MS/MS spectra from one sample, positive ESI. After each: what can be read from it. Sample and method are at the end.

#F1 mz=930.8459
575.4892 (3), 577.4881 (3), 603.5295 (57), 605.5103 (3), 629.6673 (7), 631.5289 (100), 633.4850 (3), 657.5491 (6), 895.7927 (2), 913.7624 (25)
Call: Likely formula C59H108O6 ([M+NH4]+, ion C59H112NO6+). Likely class: Glycerolipids. Confidence 1.00. tR 28.6 min.
Peak formulas, by exact mass: 631.5289 C40H71O5+

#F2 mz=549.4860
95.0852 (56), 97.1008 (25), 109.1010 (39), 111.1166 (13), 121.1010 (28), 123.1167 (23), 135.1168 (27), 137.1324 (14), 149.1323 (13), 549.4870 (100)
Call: Ion formula C35H65O4+; adduct and structure open. Confidence 0.99. tR 27.5 min.
Peak formulas, by exact mass: 95.0852 C7H11+ | 97.1008 C7H13+ | 109.1010 C8H13+ | 111.1166 C8H15+ | 121.1010 C9H13+ | 123.1167 C9H15+ | 135.1168 C10H15+ | 137.1324 C10H17+ | 149.1323 C11H17+ | 549.4870 precursor

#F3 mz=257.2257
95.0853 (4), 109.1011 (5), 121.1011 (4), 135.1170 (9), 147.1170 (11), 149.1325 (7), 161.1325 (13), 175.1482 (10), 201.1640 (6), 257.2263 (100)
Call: Ion formula C19H29+; adduct and structure open. Confidence 1.00. tR 29.1 min.
Peak formulas, by exact mass: 95.0853 C7H11+ | 109.1011 C8H13+ | 121.1011 C9H13+ | 135.1170 C10H15+ | 147.1170 C11H15+ | 149.1325 C11H17+ | 161.1325 C12H17+ | 175.1482 C13H19+ | 201.1640 C15H21+ | 257.2263 precursor

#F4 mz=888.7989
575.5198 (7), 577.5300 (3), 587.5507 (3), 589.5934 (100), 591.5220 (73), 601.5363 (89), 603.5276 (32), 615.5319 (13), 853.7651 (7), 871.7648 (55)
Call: Ion formula C56H106NO6+; adduct and structure open. Likely class: Glycerolipids. Confidence 0.97. tR 27.8 min.
Peak formulas, by exact mass: 589.5934 C40H77O2+ | 591.5220 C37H69NO4+• | 615.5319 C40H71O4+ | 853.7651 C56H101O5+

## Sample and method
Organism: Homo sapiens
Extract: modified Folch chloroform/methanol
Method: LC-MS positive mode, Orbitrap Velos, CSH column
Material: plasma
Dataset: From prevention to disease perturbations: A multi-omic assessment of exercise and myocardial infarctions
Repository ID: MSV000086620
